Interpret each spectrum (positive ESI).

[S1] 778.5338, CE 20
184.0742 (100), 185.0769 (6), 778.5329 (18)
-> Ion C44H77NO8P+, likely [M+H]+ of C44H76NO8P; structure open. Likely class: Glycerophospholipids. Retention time: 3.6 min.
Fragment ions: 778.5329 C44H77NO8P+ (precursor) | 184.0742 C5H15NO4P+

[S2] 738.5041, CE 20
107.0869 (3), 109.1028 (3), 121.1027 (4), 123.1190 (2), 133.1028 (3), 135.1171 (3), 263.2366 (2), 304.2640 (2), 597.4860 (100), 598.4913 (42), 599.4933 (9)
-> Lipid: PE 36:5 (C41H72NO8P, [M+H]+). Sum composition; the individual chains are not resolved. Retention time: 3.8 min.

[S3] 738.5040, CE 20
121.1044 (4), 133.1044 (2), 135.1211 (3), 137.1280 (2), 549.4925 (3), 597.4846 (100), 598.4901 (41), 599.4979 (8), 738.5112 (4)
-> [M+H]+ of PE 36:5, C41H72NO8P (rule-based lipid annotation). Retention time: 3.9 min.

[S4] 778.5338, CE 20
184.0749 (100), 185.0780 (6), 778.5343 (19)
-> Ion C44H77NO8P+, likely [M+H]+ of C44H76NO8P; structure open. Retention time: 3.7 min.
Fragment ions: 778.5343 C44H77NO8P+ (precursor) | 184.0749 C12H10NO+

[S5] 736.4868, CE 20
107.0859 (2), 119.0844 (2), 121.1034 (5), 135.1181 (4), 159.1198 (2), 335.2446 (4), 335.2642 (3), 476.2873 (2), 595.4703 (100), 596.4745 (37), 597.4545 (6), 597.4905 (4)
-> Level 3: PE 36:6 | C41H70NO8P | [M+H]+. Retention time: 3.6 min.
Fragment ions: 597.4905 C39H65O4+ | 597.4545 C38H61O5+

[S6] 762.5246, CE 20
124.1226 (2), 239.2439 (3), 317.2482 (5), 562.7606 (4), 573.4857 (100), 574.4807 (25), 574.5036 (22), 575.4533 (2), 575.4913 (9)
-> Ion formula C40H77NO10P+; adduct and structure open. Retention time: 3.7 min.
Fragment ions: 574.5036 C33H68NO6+ | 573.4857 C37H65O4+ | 317.2482 C21H33O2+

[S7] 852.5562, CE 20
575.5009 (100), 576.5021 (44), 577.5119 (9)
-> phosphatidylinositol; PI 34:2; C43H79O13P; [M+NH4]+. Sum composition; the individual chains are not resolved. Retention time: 3.7 min.
Fragment ions: 575.5009 C37H67O4+

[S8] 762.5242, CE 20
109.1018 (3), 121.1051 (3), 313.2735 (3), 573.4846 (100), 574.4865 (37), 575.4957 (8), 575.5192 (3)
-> [M+NH4]+ of PG 34:3, C40H73O10P (rule-based lipid annotation). Retention time: 3.6 min.

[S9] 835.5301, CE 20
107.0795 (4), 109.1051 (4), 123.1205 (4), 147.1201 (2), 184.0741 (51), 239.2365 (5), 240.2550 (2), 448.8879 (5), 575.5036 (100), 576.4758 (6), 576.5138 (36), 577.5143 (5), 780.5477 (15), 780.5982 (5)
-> Not annotated. Retention time: 3.8 min.

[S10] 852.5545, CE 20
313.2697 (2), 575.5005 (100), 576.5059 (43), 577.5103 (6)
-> PI 34:2, C43H79O13P, [M+NH4]+; phosphatidylinositol by its class-specific fragments. Retention time: 3.8 min.
Fragment ions: 575.5005 C37H67O4+

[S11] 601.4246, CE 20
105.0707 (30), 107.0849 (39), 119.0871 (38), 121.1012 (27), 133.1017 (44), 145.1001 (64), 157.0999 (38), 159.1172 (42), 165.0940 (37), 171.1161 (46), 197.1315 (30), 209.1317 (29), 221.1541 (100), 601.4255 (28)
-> Ion formula C40H57O4+; adduct and structure open. Retention time: 2.7 min.
Fragment ions: 601.4255 C40H57O4+ (precursor) | 221.1541 C14H21O2+ | 209.1317 C16H17+ | 197.1315 C15H17+ | 171.1161 C13H15+ | 159.1172 C12H15+ | 133.1017 C10H13+ | 121.1012 C9H13+ | 107.0849 C8H11+ | 105.0707 C8H9+

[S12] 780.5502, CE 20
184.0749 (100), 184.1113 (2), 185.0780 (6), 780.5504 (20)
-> Ion C44H79NO8P+, likely [M+H]+ of C44H78NO8P; structure open. Retention time: 3.8 min.
Fragment ions: 780.5504 C44H79NO8P+ (precursor) | 184.0749 C12H10NO+

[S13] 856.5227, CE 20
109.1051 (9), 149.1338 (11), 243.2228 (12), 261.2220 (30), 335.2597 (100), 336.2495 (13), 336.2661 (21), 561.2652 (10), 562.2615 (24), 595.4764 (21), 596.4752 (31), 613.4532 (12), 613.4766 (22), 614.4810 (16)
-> The ion is best explained as C45H78NO12S+. Retention time: 3.2 min.
Fragment ions: 613.4532 C31H65O11+ | 596.4752 C31H66NO9+ | 336.2661 C21H36O3+• | 261.2220 C18H29O+

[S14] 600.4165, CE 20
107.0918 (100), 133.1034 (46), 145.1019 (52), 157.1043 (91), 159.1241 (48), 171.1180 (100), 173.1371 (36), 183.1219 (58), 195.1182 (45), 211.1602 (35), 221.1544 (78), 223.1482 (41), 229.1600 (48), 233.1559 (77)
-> Unknown. Retention time: 3.1 min.

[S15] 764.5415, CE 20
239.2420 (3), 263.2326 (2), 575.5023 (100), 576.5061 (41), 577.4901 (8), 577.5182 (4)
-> Fragments are those of a phosphatidylglycerol (or its isomer BMP). Mass fits PG 34:2, C40H75O10P, as [M+NH4]+. Only the total of carbons and double bonds is known. Retention time: 3.8 min.
Fragment ions: 577.5182 C37H69O4+ | 575.5023 C37H67O4+

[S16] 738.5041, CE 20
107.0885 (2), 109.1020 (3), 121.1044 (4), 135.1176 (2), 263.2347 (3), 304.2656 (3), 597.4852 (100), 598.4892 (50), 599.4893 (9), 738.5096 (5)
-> Lipid: PE 36:5 (C41H72NO8P, [M+H]+). Retention time: 3.8 min.

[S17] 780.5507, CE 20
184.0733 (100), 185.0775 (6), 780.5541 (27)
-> Ion C44H79NO8P+, likely [M+H]+ of C44H78NO8P; structure open. Retention time: 3.9 min.
Fragment ions: 780.5541 C44H79NO8P+ (precursor) | 184.0733 C5H15NO4P+

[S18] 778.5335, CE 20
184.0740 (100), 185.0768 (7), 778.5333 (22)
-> Ion C44H77NO8P+, likely [M+H]+ of C44H76NO8P; structure open. Retention time: 3.6 min.
Fragment ions: 778.5333 C44H77NO8P+ (precursor) | 184.0740 C5H15NO4P+

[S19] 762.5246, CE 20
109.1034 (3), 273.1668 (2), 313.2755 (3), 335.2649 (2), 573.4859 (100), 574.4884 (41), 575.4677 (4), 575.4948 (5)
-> Fragments are those of a phosphatidylglycerol (or its isomer BMP). Mass fits PG 34:3, C40H73O10P, as [M+NH4]+. Retention time: 3.6 min.
Fragment ions: 573.4859 C37H65O4+

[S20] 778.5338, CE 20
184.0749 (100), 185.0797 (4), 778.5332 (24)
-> Ion C44H77NO8P+, likely [M+H]+ of C44H76NO8P; structure open. Retention time: 3.7 min.
Fragment ions: 778.5332 C44H77NO8P+ (precursor) | 184.0749 C12H10NO+

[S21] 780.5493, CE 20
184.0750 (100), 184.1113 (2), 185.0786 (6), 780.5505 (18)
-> Ion C44H79NO8P+, likely [M+H]+ of C44H78NO8P; structure open. Retention time: 3.7 min.
Fragment ions: 780.5505 C44H79NO8P+ (precursor) | 184.0750 C12H10NO+

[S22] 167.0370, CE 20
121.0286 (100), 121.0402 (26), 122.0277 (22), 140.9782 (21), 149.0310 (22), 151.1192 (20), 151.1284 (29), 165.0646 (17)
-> Unassigned. Retention time: 3.1 min.

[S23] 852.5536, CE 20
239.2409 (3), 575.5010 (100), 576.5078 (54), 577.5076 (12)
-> [M+NH4]+ of PI 34:2, C43H79O13P (rule-based lipid annotation). Retention time: 3.7 min.
Fragment ions: 575.5010 C37H67O4+

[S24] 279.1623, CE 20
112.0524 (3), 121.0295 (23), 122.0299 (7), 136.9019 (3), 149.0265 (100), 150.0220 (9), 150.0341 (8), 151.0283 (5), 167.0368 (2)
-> Not annotated. Retention time: 3.1 min.

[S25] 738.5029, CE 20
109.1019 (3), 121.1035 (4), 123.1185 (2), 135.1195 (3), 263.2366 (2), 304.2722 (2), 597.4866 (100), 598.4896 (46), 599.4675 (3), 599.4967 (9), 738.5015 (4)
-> Fragments are those of a phosphatidylethanolamine. Mass fits PE 36:5, C41H72NO8P, as [M+H]+. Retention time: 3.8 min.
Fragment ions: 738.5015 C41H73NO8P+ (precursor) | 597.4866 C39H65O4+

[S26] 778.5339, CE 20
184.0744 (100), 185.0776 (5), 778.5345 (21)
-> Lipid: PC 36:6 (C44H76NO8P, [M+H]+). Retention time: 3.6 min.

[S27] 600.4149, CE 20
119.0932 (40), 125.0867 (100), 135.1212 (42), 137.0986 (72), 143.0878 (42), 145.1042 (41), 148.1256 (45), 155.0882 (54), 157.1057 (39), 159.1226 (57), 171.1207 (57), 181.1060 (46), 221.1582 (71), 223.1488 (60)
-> Unknown. Retention time: 3.1 min.

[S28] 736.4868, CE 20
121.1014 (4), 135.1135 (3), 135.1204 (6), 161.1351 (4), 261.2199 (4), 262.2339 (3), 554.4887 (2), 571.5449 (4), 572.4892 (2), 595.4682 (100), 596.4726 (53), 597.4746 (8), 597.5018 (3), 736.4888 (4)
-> phosphatidylethanolamine; PE 36:6; C41H70NO8P; [M+H]+. Retention time: 3.7 min.
Fragment ions: 736.4888 C41H71NO8P+ (precursor) | 571.5449 C39H71O2+

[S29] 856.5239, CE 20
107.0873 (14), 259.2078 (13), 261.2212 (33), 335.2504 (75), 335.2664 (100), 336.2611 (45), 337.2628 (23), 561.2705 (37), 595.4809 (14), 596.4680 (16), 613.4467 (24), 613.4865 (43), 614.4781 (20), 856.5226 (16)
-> No annotation. Retention time: 3.2 min.

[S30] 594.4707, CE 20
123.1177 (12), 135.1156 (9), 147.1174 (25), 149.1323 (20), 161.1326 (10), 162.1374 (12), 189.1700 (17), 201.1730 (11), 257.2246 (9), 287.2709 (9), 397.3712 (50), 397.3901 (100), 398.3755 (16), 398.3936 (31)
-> Ion formula C35H64NO6+; adduct and structure open. Retention time: 3.4 min.
Fragment ions: 397.3712 C28H47N+• | 161.1326 C12H17+ | 149.1323 C11H17+ | 147.1174 C11H15+ | 123.1177 C9H15+

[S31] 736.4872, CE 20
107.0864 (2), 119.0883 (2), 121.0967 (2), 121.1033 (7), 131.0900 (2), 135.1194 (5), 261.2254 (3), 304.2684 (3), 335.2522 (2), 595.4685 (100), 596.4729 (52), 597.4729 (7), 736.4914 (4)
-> Lipid: PE 36:6 (C41H70NO8P, [M+H]+). Retention time: 3.6 min.

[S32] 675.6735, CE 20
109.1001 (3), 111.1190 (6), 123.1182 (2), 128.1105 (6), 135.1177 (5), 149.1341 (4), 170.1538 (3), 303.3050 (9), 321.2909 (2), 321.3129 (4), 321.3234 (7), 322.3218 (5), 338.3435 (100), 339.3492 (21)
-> Ion formula C44H87N2O2+; adduct and structure open. Retention time: 3.3 min.
Fragment ions: 338.3435 C22H44NO+ | 303.3050 C22H39+ | 135.1177 C10H15+

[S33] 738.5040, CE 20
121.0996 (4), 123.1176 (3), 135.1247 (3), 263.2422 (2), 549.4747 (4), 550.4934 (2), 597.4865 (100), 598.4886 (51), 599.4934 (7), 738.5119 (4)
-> PE 36:5, C41H72NO8P, [M+H]+; phosphatidylethanolamine by its class-specific fragments. Retention time: 3.9 min.

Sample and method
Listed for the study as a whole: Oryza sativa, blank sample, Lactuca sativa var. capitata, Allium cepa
Mass spectrometer: Waters Xevo G2 Q-Tof
Sample: organism: Lactuca sativa var. capitata; tissue: leaf, stem
Study: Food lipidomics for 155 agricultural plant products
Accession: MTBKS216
